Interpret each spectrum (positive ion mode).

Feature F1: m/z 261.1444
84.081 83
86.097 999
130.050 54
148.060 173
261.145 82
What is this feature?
[M+H]+, C11H20N2O5, CC(C)CC(N)C(=O)NC(CCC(=O)O)C(=O)O, Leu-Glu [level 2] Isomers are not excluded. tR 24 s.
Peak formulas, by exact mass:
  261.145 C11H21N2O5+ precursor
  148.060 C5H10NO4+
  130.050 C5H8NO3+
  86.097 C5H12N+
  84.081 C5H10N+

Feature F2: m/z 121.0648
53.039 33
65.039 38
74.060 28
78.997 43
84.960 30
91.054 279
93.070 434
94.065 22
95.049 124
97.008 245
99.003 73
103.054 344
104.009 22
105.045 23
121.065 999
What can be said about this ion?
The ion is C8H9O+. (p = 1.00). tR 25 s.
Peak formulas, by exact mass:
  121.065 C8H9O+ precursor
  103.054 C8H7+ (loss of H2O)
  95.049 C6H7O+ (loss of C2H2)
  93.070 C7H9+ (loss of CO)
  91.054 C7H7+ (loss of CH2O)
  65.039 C5H5+ (loss of C3H4O)
  53.039 C4H5+ (loss of C4H4O)

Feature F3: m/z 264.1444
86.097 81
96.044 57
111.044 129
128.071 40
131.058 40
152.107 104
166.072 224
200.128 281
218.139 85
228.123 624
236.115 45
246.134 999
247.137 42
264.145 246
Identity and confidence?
Likely formula C11H21NO6 ([M+H]+, ion C11H22NO6+). Likely class: Carboxylic acids and derivatives. (p = 0.91). tR 25 s.
Ranked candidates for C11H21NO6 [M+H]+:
  CC(C)CC(NCC(=O)C(O)C(O)CO)C(=O)O: 0.19
  CC(C)CC(NCC1(O)OCC(O)C1O)C(=O)O (in silico): 0.06
  something else: 0.75
Peak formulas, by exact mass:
  264.145 C11H22NO6+ precursor
  246.134 C11H20NO5+ (loss of H2O)
  228.123 C11H18NO4+ (loss of 2 H2O)
  218.139 C10H20NO4+ (loss of CH2O2)
  200.128 C10H18NO3+ (loss of CH2O2 + H2O)
  152.107 C9H14NO+
  128.071 C6H10NO2+
  111.044 C6H7O2+
  96.044 C5H6NO+
  86.097 C5H12N+

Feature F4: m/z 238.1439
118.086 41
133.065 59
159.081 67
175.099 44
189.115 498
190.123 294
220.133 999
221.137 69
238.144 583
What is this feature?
Likely formula C13H19NO3 ([M+H]+, ion C13H20NO3+). (p = 0.97). tR 25 s.
Peak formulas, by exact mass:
  238.144 C13H20NO3+ precursor
  220.133 C13H18NO2+ (loss of H2O)
  190.123 C12H16NO+ (loss of CH4O2)
  189.115 C12H15NO+•
  159.081 C11H11O+ (loss of C2H9NO2)
  133.065 C9H9O+
  118.086 C5H12NO2+

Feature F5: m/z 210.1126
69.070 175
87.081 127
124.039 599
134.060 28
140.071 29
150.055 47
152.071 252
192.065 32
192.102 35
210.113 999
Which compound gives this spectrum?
Likely formula C11H15NO3 ([M+H]+, ion C11H16NO3+). (p = 0.83). tR 25 s.
Peak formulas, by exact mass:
  210.113 C11H16NO3+ precursor
  192.102 C11H14NO2+ (loss of H2O)
  152.071 C8H10NO2+ (loss of C3H6O)
  150.055 C8H8NO2+ (loss of C3H8O)
  140.071 C7H10NO2+ (loss of C4H6O)
  134.060 C8H8NO+ (loss of C3H8O2)
  124.039 C6H6NO2+ (loss of C5H10O)
  87.081 C5H11O+
  69.070 C5H9+

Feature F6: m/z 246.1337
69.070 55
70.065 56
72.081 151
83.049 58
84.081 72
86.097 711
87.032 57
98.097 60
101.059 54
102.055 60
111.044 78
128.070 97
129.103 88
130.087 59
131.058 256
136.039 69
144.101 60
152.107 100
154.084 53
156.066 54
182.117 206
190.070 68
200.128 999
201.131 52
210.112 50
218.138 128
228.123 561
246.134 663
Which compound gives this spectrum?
The ion is C11H20NO5+. (p = 1.00). tR 26 s.
Peak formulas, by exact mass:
  246.134 C11H20NO5+ precursor
  228.123 C11H18NO4+ (loss of H2O)
  218.138 C10H20NO4+ (loss of CO)
  210.112 C11H16NO3+ (loss of 2 H2O)
  200.128 C10H18NO3+ (loss of CH2O2)
  182.117 C10H16NO2+ (loss of CH2O2 + H2O)
  156.066 C7H10NO3+ (loss of C4H10O2)
  152.107 C9H14NO+ (loss of C2H6O4)
  144.101 C7H14NO2+
  130.087 C6H12NO2+
  128.070 C6H10NO2+
  111.044 C6H7O2+
  102.055 C4H8NO2+
  101.059 C5H9O2+
  98.097 C6H12N+
  86.097 C5H12N+
  84.081 C5H10N+
  83.049 C5H7O+
  72.081 C4H10N+
  70.065 C4H8N+
  69.070 C5H9+

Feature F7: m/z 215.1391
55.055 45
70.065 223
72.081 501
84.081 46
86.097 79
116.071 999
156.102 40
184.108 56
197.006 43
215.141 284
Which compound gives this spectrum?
[M+H]+, C10H18N2O3, C(C)(C)C(N)C(=O)N1CCCC1C(=O)O, Valylproline [level 2] Isomers are not excluded. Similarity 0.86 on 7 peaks. tR 26 s.
Peak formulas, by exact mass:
  215.141 C10H19N2O3+ precursor
  116.071 C5H10NO2+ from *N1CCCC1C(=O)O
  86.097 C5H12N+
  84.081 C5H10N+
  72.081 C4H10N+ valine immonium
  70.065 C4H8N+ pyrrolinium (proline/pyrrolidine immonium)
  55.055 C4H7+

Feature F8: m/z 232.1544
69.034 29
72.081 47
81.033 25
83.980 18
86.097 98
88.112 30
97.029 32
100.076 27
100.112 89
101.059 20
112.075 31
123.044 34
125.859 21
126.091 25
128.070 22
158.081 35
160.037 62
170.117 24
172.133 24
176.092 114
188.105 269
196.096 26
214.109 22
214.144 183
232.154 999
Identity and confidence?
The ion is C11H22NO4+. (p = 0.93). tR 27 s.
Peak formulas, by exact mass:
  232.154 C11H22NO4+ precursor
  214.144 C11H20NO3+ (loss of H2O)
  176.092 C7H14NO4+ (loss of C4H8)
  172.133 C9H18NO2+ (loss of C2H4O2)
  158.081 C7H12NO3+ (loss of C4H10O)
  128.070 C6H10NO2+
  126.091 C7H12NO+
  123.044 C7H7O2+
  112.075 C6H10NO+
  101.059 C5H9O2+
  100.112 C6H14N+
  100.076 C5H10NO+
  97.029 C5H5O2+
  88.112 C5H14N+
  86.097 C5H12N+
  81.033 C5H5O+
  72.081 C4H10N+
  69.034 C4H5O+

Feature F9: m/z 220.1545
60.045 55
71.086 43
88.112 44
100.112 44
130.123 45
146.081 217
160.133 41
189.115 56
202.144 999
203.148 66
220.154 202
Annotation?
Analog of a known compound (CCCC(C)NC(C=O)C(O)C(O)C(O)CO); mass difference -30.0106, -CH2O. 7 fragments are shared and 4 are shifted. So [M+H]+ of C10H21NO4. Treat the relationship as a lead only. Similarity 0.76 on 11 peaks. tR 28 s.
Peak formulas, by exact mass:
  220.154 C10H22NO4+ precursor
  202.144 C10H20NO3+ (loss of H2O)
  130.123 C7H16NO+ (loss of C3H6O3)
  100.112 C6H14N+
  71.086 C5H11+
  60.045 C2H6NO+

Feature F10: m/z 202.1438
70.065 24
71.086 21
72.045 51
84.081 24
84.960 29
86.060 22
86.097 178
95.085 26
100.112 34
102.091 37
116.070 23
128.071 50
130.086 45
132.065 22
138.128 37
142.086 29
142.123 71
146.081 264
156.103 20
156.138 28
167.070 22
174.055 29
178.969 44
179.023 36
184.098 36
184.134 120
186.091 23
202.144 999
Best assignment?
The ion is C10H20NO3+. (p = 0.99). tR 29 s.
Peak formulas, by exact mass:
  202.144 C10H20NO3+ precursor
  184.134 C10H18NO2+ (loss of H2O)
  156.138 C9H18NO+ (loss of CH2O2)
  156.103 C8H14NO2+ (loss of C2H6O)
  146.081 C6H12NO3+ (loss of C4H8)
  142.123 C8H16NO+ (loss of C2H4O2)
  142.086 C7H12NO2+ (loss of C3H8O)
  138.128 C9H16N+ (loss of CH2O2 + H2O)
  132.065 C5H10NO3+ (loss of C5H10)
  130.086 C6H12NO2+ (loss of C4H8O)
  128.071 C6H10NO2+ (loss of C4H10O)
  116.070 C5H10NO2+ (loss of C5H10O)
  102.091 C5H12NO+
  100.112 C6H14N+
  95.085 C7H11+
  86.097 C5H12N+
  86.060 C4H8NO+
  84.081 C5H10N+
  72.045 C3H6NO+
  71.086 C5H11+
  70.065 C4H8N+

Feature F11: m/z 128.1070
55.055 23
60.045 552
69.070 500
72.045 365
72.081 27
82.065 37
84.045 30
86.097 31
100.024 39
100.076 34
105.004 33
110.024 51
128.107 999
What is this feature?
The ion is C7H14NO+. (p = 1.00). tR 32 s.
Peak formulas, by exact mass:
  128.107 C7H14NO+ precursor
  100.076 C5H10NO+ (loss of C2H4)
  86.097 C5H12N+ (loss of C2H2O)
  84.045 C4H6NO+ (loss of C3H8)
  82.065 C5H8N+ (loss of C2H6O)
  72.081 C4H10N+ (loss of C3H4O)
  72.045 C3H6NO+ (loss of C4H8)
  69.070 C5H9+ (loss of C2H5NO)
  60.045 C2H6NO+ (loss of C5H8)
  55.055 C4H7+ (loss of C3H7NO)

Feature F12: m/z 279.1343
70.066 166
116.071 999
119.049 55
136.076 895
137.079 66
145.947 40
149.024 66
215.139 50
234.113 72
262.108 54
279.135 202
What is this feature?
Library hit: tyrosyl-proline; C14H18N2O4; [M+H]+; NC(Cc1ccc(O)cc1)C(=O)N1CCCC1C(=O)O. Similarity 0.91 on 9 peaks. tR 34 s.
Peak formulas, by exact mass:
  279.135 C14H19N2O4+ precursor
  262.108 C14H16NO4+ (loss of NH3)
  234.113 C13H16NO3+ (loss of CH3NO)
  149.024 C8H5O3+
  136.076 C8H10NO+ tyrosine immonium
  119.049 C8H7O+
  116.071 C5H10NO2+ from *N1CCCC1C(=O)O
  70.066 C4H8N+ pyrrolinium (proline/pyrrolidine immonium)

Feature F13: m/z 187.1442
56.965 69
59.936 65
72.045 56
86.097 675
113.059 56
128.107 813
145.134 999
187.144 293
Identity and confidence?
N-(5-acetamidopentyl)acetamide, CC(=O)NCCCCCNC(C)=O; C9H18N2O2, [M+H]+. No standard was run. (p = 1.00). tR 40 s.
Ranked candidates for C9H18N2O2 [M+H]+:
  N-(5-acetamidopentyl)acetamide, CC(=O)NCCCCCNC(C)=O: 1.00
  something else: 0.00
Peak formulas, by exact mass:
  187.144 C9H19N2O2+ precursor
  145.134 C7H17N2O+ (loss of C2H2O)
  128.107 C7H14NO+ from *CCCCCNC(C)=O
  113.059 C6H9O2+ (loss of C3H10N2)
  86.097 C5H12N+
  72.045 C3H6NO+

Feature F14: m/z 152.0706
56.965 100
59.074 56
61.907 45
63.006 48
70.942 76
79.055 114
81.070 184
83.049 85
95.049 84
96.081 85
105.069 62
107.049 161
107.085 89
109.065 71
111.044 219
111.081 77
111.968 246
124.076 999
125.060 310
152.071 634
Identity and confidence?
The ion is C8H10NO2+. (p = 0.99). tR 45 s.
Peak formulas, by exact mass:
  152.071 C8H10NO2+ precursor
  125.060 C7H9O2+ (loss of HCN)
  124.076 C7H10NO+ (loss of CO)
  111.044 C6H7O2+ (loss of C2H3N)
  109.065 C7H9O+ (loss of HNCO)
  107.049 C7H7O+ (loss of CH3NO)
  96.081 C6H10N+ (loss of C2O2)
  95.049 C6H7O+ (loss of C2H3NO)
  83.049 C5H7O+ (loss of C3H3NO)
  81.070 C6H9+ (loss of C2HNO2)
  79.055 C6H7+ (loss of C2H3NO2)

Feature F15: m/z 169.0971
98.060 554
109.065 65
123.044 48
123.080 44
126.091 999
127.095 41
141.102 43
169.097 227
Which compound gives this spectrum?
The ion is C8H13N2O2+. (p = 1.00). tR 49 s.
Peak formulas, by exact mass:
  169.097 C8H13N2O2+ precursor
  141.102 C7H13N2O+ (loss of CO)
  126.091 C7H12NO+ (loss of HNCO)
  123.044 C7H7O2+ (loss of CH6N2)
  109.065 C7H9O+ (loss of CH4N2O)
  98.060 C5H8NO+ (loss of C3H5NO)

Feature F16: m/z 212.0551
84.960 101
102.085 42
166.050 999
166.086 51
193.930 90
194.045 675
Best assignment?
Likely formula C9H9NO5 ([M+H]+, ion C9H10NO5+). (p = 0.99). tR 50 s.
Ranked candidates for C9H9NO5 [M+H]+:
  DIMBOA, COc1ccc2c(c1)OC(O)C(=O)N2O: 0.35
  4-(3,5-dihydroxy-2-pyridinyl)-4-oxobutanoic acid, O=C(O)CCC(=O)c1ncc(O)cc1O: 0.04
  O=C(O)CNc1cc(C(=O)O)ccc1O (in silico): 0.03
  something else: 0.58
Peak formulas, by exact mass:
  194.045 C9H8NO4+ (loss of H2O)
  166.050 C8H8NO3+ (loss of CH2O2)

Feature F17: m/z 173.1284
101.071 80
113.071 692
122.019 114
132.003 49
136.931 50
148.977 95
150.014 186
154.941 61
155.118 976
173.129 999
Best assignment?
Likely formula C8H16N2O2 ([M+H]+, ion C8H17N2O2+). (p = 0.98). tR 52 s.
Ranked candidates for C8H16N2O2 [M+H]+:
  1-(3-hydroxybutyl)-1,3-diazinan-2-one, CC(O)CCN1CCCNC1=O: 0.21
  something else: 0.79
Peak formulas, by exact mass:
  173.129 C8H17N2O2+ precursor
  155.118 C8H15N2O+ (loss of H2O)
  113.071 C5H9N2O+ (loss of C3H8O)
  101.071 C4H9N2O+ (loss of C4H8O)

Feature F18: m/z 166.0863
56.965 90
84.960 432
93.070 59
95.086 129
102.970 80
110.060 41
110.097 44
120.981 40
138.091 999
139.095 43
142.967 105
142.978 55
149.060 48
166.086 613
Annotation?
The ion is C9H12NO2+. (p = 0.99). tR 95 s.
Peak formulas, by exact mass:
  166.086 C9H12NO2+ precursor
  149.060 C9H9O2+ (loss of NH3)
  138.091 C8H12NO+ (loss of CO)
  110.097 C7H12N+ (loss of C2O2)
  110.060 C6H8NO+ (loss of C3H4O)
  95.086 C7H11+ (loss of C2HNO2)
  93.070 C7H9+ (loss of C2H3NO2)

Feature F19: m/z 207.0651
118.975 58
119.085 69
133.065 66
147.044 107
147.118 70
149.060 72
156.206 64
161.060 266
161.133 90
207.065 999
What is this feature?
The ion is C11H11O4+. (p = 1.00). tR 121 s.
Peak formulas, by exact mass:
  207.065 C11H11O4+ precursor
  161.060 C10H9O2+ (loss of CH2O2)
  149.060 C9H9O2+ (loss of C2H2O2)
  147.044 C9H7O2+ (loss of C2H4O2)
  133.065 C9H9O+ (loss of C2H2O3)
  119.085 C9H11+ (loss of C2O4)

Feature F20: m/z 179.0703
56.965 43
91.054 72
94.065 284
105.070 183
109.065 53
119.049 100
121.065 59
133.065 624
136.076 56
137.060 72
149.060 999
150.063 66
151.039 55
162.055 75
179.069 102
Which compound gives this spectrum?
Likely formula C10H10O3 ([M+H]+, ion C10H11O3+). (p = 0.88). tR 121 s.
Ranked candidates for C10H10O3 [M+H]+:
  2-Oxo-4-phenylbutyric acid, O=C(O)C(=O)CCc1ccccc1: 0.26
  something else: 0.74
Peak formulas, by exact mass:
  179.069 C10H11O3+ precursor
  151.039 C8H7O3+ (loss of C2H4)
  149.060 C9H9O2+ (loss of CH2O)
  137.060 C8H9O2+ (loss of C2H2O)
  133.065 C9H9O+ (loss of CH2O2)
  121.065 C8H9O+ (loss of C2H2O2)
  119.049 C8H7O+ (loss of C2H4O2)
  109.065 C7H9O+ (loss of C3H2O2)
  105.070 C8H9+ (loss of C2H2O3)
  91.054 C7H7+ (loss of C3H4O3)

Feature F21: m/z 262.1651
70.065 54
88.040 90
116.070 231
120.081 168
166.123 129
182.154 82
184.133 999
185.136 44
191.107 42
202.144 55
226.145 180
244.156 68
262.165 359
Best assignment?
Likely formula C12H23NO5 ([M+H]+, ion C12H24NO5+). (p = 0.99). tR 127 s.
Peak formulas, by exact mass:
  262.165 C12H24NO5+ precursor
  202.144 C10H20NO3+ (loss of C2H4O2)
  191.107 C12H15O2+ (loss of H9NO3)
  184.133 C10H18NO2+ (loss of C2H6O3)
  182.154 C11H20NO+ (loss of CH4O4)
  166.123 C10H16NO+ (loss of C2H8O4)
  120.081 C8H10N+
  116.070 C5H10NO2+
  88.040 C3H6NO2+
  70.065 C4H8N+

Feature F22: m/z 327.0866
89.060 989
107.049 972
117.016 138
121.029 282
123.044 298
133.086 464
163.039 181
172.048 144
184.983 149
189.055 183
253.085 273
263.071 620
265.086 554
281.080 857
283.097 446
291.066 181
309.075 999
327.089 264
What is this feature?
Likely formula C18H14O6 ([M+H]+, ion C18H15O6+). (p = 0.73). tR 132 s.
Ranked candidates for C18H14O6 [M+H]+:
  O=C1OC(c2ccc(O)cc2)C(C(=O)O)C1=Cc1ccc(O)cc1: 0.06
  O=C1OC(c2ccc(O)cc2)C2C(=O)OC(c3ccc(O)cc3)C12: 0.06
  something else: 0.88
Peak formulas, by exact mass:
  327.089 C18H15O6+ precursor
  309.075 C18H13O5+ (loss of H2O)
  291.066 C18H11O4+ (loss of 2 H2O)
  283.097 C17H15O4+ (loss of CO2)
  265.086 C17H13O3+ (loss of CH2O3)
  263.071 C17H11O3+ (loss of CH2O2 + H2O)
  189.055 C11H9O3+
  163.039 C9H7O3+
  123.044 C7H7O2+
  121.029 C7H5O2+
  107.049 C7H7O+

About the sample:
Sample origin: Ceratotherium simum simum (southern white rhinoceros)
Acquired on: Q Exactive
Study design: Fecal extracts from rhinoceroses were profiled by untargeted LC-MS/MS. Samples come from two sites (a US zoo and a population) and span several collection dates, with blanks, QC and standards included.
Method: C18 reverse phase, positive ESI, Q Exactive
Material: feces
Health: healthy
Sex: male
Extract: methanol-water (1:1)
Study: SD Zoo - Rhino fecal samples 2019
Tags: Rhino, fecal
Repository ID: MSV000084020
